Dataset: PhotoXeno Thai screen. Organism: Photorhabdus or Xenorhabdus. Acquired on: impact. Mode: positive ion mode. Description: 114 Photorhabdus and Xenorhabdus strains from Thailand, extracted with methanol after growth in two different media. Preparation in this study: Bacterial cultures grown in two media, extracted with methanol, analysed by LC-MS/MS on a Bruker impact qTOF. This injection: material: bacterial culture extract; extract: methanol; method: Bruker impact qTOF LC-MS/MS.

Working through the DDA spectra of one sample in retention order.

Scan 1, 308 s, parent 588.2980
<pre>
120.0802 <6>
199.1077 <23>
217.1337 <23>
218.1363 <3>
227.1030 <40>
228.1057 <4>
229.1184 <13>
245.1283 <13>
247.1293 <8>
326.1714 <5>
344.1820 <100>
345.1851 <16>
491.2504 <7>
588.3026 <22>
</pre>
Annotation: C29H42N5O8+; most likely C29H41N5O8 as [M+H]+. No structure assigned. (p = 0.99).
Peak formulas, by exact mass: 199.1077 C9H15N2O3+; 217.1337 C13H17N2O+; 491.2504 C24H35N4O7+ (loss of C5H7NO); 588.3026 C29H42N5O8+ precursor
Ranked candidates for C29H41N5O8 [M+H]+: CC(C)C(NC(=O)C(CCC(=O)O)NC(=O)C1CCCN1C(=O)C(Cc1ccccc1)NC(=O)C1CCCN1)C(=O)O (in silico): 0.18; CC(C)C(NC(=O)C(CCC(=O)O)NC(=O)C1CCCN1C(=O)C1CCCN1C(=O)C(N)Cc1ccccc1)C(=O)O (in silico): 0.03; other: 0.79

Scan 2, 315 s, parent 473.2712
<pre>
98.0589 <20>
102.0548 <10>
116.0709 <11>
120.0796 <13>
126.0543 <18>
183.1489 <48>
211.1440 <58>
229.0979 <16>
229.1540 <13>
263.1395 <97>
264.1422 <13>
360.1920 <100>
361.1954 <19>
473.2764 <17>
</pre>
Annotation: C25H37N4O5+; most likely C25H36N4O5 as [M+H]+. No structure assigned. Likely class: Polypeptides. (p = 0.96).
Peak formulas, by exact mass: 98.0589 C5H8NO+; 102.0548 C4H8NO2+; 116.0709 C5H10NO2+; 126.0543 C6H8NO2+; 183.1489 C10H19N2O+; 211.1440 C11H19N2O2+; 229.1540 C11H21N2O3+; 473.2764 C25H37N4O5+ precursor
Ranked candidates for C25H36N4O5 [M+H]+: CCC(C)C(N)C(=O)N1CCCC1C(=O)N1CCCC1C(=O)NC(Cc1ccccc1)C(=O)O (in silico): 0.06; CC(C)CC(N)C(=O)N1CCCC1C(=O)N1CCCC1C(=O)NC(Cc1ccccc1)C(=O)O (in silico): 0.05; other: 0.89

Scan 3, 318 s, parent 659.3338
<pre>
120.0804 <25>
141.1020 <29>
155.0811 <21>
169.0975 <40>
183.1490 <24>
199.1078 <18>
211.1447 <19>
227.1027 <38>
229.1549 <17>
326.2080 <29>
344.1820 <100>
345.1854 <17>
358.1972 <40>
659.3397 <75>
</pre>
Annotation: C32H47N6O9+; most likely C32H46N6O9 as [M+H]+. No structure assigned. (p = 0.94).
Peak formulas, by exact mass: 141.1020 C7H13N2O+; 155.0811 C7H11N2O2+; 169.0975 C8H13N2O2+; 183.1490 C10H19N2O+; 199.1078 C9H15N2O3+; 659.3397 C32H47N6O9+ precursor

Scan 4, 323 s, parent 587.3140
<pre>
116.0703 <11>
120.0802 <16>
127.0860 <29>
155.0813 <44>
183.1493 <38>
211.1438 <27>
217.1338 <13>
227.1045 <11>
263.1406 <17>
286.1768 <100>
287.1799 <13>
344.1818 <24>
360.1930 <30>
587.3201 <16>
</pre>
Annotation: C29H43N6O7+; most likely C29H42N6O7 as [M+H]+. No structure assigned. (p = 0.96).
Peak formulas, by exact mass: 116.0703 C5H10NO2+; 127.0860 C6H11N2O+; 155.0813 C7H11N2O2+; 183.1493 C10H19N2O+; 211.1438 C11H19N2O2+; 217.1338 C13H17N2O+; 587.3201 C29H43N6O7+ precursor
Ranked candidates for C29H42N6O7 [M+H]+: CC(C)CC(NC(=O)C1CCCN1C(=O)C(Cc1ccccc1)NC(=O)C1CCCN1C(=O)CN)C(=O)NCC(=O)O (in silico): 0.09; CCC(C)C(NC(=O)C1CCCN1C(=O)C(Cc1ccccc1)NC(=O)C1CCCN1C(=O)CN)C(=O)NCC(=O)O (in silico): 0.03; other: 0.88

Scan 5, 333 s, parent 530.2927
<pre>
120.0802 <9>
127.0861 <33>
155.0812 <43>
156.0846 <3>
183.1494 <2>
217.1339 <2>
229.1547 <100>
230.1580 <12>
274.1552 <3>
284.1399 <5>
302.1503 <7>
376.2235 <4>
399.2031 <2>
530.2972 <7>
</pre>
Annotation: C27H40N5O6+; most likely C27H39N5O6 as [M+H]+. No structure assigned. Likely class: Polypeptides. (p = 0.99).
Peak formulas, by exact mass: 127.0861 C6H11N2O+; 155.0812 C7H11N2O2+; 302.1503 C16H20N3O3+; 530.2972 C27H40N5O6+ precursor
Ranked candidates for C27H39N5O6 [M+H]+: CCC(C)C(NC(=O)C1CCCN1C(=O)C(Cc1ccccc1)NC(=O)C1CCCN1C(=O)CN)C(=O)O: 0.49; CC(C)CC(NC(=O)C1CCCN1C(=O)C(Cc1ccccc1)NC(=O)C1CCCN1C(=O)CN)C(=O)O: 0.21; other: 0.30
